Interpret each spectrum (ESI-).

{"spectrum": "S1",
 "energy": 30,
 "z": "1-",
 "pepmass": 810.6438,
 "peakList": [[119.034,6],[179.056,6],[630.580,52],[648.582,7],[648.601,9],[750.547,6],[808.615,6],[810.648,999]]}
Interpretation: [M-H]- of HexCer 41:2;O3, C47H89NO9. Retention time: 1.8 min.
Fragment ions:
- 810.648 = precursor
- 648.601 = C45H78NO-
- 648.582 = C37H78NO7-
- 630.580 = C41H76NO3-
- 179.056 = C6H11O6-
- 119.034 = C4H7O4-

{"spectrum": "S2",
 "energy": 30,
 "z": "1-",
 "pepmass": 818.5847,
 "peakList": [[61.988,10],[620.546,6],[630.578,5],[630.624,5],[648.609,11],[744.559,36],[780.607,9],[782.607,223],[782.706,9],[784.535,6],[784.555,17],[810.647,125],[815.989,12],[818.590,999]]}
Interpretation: [M+Cl]- of HexCer 39:2;O3, C45H85NO9. This ion alone may not settle the call. Retention time: 1.8 min.
Fragment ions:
- 818.590 = precursor
- 784.555 = C44H79ClNO8- loss of CH6O
- 782.607 = C45H84NO9- loss of HCl
- 744.559 = C42H79ClNO7- loss of C3H6O2

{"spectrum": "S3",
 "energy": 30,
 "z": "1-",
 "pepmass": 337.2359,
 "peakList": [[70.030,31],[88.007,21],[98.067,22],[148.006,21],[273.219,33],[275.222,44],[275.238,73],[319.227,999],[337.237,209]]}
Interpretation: Composition C20H33O4-; not identified further. Retention time: 1.8 min.
Fragment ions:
- 337.237 = precursor
- 319.227 = C20H31O3- loss of H2O
- 275.238 = C19H31O- loss of CH2O3

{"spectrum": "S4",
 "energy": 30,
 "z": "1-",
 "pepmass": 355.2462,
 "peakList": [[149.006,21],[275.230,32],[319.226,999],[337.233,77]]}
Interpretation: Composition C20H35O5-; not identified further. Retention time: 1.8 min.
Possible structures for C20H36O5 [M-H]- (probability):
- 13,14-dihydro Prostaglandin E1, CCCCCC(O)CCC1C(O)CC(=O)C1CCCCCCC(=O)O, p=0.12
- other, p=0.88
Fragment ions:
- 319.226 = C20H31O3- loss of 2 H2O

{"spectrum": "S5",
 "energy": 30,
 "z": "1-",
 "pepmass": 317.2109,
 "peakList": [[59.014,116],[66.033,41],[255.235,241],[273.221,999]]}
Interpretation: Composition C20H29O3-; not identified further. May be an in-source fragment. Retention time: 1.8 min.
Fragment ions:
- 273.221 = C19H29O- loss of CO2
- 59.014 = C2H3O2-

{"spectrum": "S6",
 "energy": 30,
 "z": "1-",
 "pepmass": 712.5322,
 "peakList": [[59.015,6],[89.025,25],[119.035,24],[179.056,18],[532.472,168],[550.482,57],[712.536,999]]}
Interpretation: Composition C40H74NO9-; not identified further. Class: Sphingolipids. Retention time: 1.9 min.
Fragment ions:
- 712.536 = precursor
- 550.482 = C34H64NO4-
- 532.472 = C34H62NO3-
- 179.056 = C6H11O6-
- 119.035 = C4H7O4-
- 89.025 = C3H5O3-

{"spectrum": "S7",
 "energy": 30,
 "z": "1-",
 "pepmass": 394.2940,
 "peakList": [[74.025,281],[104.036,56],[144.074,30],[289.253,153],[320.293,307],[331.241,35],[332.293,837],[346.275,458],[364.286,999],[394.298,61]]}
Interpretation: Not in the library, but it fragments like FA 18:1 amide of serine offset by +26.0157 = +C2H2. Formula C23H41NO4, [M-H]-. Reads as C2H2 more (two carbons and a double bond). Retention time: 2.0 min.
Fragment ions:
- 394.298 = precursor
- 364.286 = C22H38NO3- loss of CH2O
- 346.275 = C22H36NO2- loss of CH4O2
- 332.293 = C22H38NO- loss of CH2O3
- 320.293 = C21H38NO- loss of C2H2O3
- 289.253 = C20H33O-
- 104.036 = C3H6NO3-
- 74.025 = C2H4NO2-

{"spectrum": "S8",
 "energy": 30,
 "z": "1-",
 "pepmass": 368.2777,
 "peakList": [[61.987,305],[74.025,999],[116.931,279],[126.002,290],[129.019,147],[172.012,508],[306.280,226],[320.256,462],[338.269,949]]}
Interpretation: Composition C21H38NO4-; not identified further. Retention time: 2.0 min.
Fragment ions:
- 338.269 = C20H36NO3- loss of CH2O
- 320.256 = C20H34NO2- loss of CH4O2
- 306.280 = C20H36NO- loss of CH2O3
- 129.019 = C5H5O4-
- 74.025 = C2H4NO2-

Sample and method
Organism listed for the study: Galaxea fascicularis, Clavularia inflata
Instrument: ABI Sciex 6600 TripleTOF
Preparation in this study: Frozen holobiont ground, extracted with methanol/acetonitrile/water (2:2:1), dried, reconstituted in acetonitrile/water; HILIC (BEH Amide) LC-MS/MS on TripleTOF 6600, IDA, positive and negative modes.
Sample: method: HILIC, negative mode; treatment: heat stress (33 °C); time: 72 h; material: whole coral holobiont; chromatography: HILIC; ACQUITY UPLC BEH Amide (100 x 2.1mm,1.7um)
Project: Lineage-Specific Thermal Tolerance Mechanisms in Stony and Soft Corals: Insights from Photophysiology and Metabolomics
